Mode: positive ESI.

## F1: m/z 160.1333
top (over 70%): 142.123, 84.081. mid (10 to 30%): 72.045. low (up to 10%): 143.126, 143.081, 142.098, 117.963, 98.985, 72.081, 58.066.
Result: Composition C8H18NO2+; not identified further. (p = 1.00). RT = 7.3 min

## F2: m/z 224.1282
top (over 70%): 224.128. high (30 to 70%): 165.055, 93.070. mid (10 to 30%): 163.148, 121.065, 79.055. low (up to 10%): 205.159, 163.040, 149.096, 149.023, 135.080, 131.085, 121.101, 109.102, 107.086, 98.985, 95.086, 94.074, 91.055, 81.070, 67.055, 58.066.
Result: Fragments: 165.055 C9H9O3+, 93.070 C7H9+. Composition C12H18NO3+; not identified further. (p = 1.00). RT = 7.4 min.
Chance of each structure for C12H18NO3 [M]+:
  tyrosine betaine, C[N+](C)(C)C(Cc1ccc(O)cc1)C(=O)O (10%)
  C[N+](C)(C)CC(OC(=O)O)c1ccccc1 (in silico) (5%)
  not listed (85%)

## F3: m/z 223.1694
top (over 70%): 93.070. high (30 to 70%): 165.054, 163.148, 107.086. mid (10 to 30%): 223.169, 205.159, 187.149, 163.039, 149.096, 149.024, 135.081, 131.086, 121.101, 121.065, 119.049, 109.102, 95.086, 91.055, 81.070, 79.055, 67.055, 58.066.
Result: Peaks explained: 205.159 C14H21O+, 163.148 C12H19+, 121.101 C9H13+, 121.065 C8H9O+, 107.086 C8H11+, 93.070 C7H9+. Composition C14H23O2+; not identified further. (p = 1.00). RT = 7.3 min

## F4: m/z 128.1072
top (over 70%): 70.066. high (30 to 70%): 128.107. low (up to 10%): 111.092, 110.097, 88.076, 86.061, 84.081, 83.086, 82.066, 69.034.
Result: Fragments: 88.076 C4H10NO+, 84.081 C5H10N+, 70.066 C4H8N+. Composition C7H14NO+; not identified further. (p = 0.99). RT = 7.4 min

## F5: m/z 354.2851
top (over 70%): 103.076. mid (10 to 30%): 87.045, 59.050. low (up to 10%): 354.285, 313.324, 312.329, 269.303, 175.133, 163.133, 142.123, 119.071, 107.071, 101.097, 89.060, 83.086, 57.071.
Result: C17H40NO6+; most likely C17H36O6 as [M+NH4]+. No structure assigned. Class: Organooxygen compounds. (p = 0.95). RT = 7.4 min.
Chance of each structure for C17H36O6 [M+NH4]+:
  CCCCOCCOCCOCOCCOCCOCCCC (42%)
  not listed (58%)

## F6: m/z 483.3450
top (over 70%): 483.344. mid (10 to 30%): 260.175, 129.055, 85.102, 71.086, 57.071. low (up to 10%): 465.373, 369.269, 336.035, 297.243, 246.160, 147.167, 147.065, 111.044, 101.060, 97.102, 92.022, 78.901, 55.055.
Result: Composition C29H48NaO4+; not identified further. Another ion of the same compound would help confirm this. (p = 0.96). RT = 7.4 min

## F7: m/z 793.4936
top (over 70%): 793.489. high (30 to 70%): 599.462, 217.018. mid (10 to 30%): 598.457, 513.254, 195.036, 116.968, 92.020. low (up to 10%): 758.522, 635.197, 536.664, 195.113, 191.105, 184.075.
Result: No annotation. RT = 7.5 min

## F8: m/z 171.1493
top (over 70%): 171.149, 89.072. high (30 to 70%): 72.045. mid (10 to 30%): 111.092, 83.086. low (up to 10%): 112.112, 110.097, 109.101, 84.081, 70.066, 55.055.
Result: Main product ions: 111.092 C6H11N2+, 89.072 C3H9N2O+, 83.086 C6H11+, 72.045 C3H6NO+. C9H19N2O+; most likely C9H18N2O as [M+H]+. No structure assigned. (p = 0.92). RT = 7.4 min.
Chance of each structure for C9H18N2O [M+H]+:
  3-Cyclohexyl-1,1-dimethylurea, CN(C)C(=O)NC1CCCCC1 (28%)
  not listed (72%)

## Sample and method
Organism: Homo sapiens
Mass spectrometer: Q-Exactive MS
Study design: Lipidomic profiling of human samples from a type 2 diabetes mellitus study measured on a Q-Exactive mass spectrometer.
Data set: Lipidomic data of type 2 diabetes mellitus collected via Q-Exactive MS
Tags: metabolomics
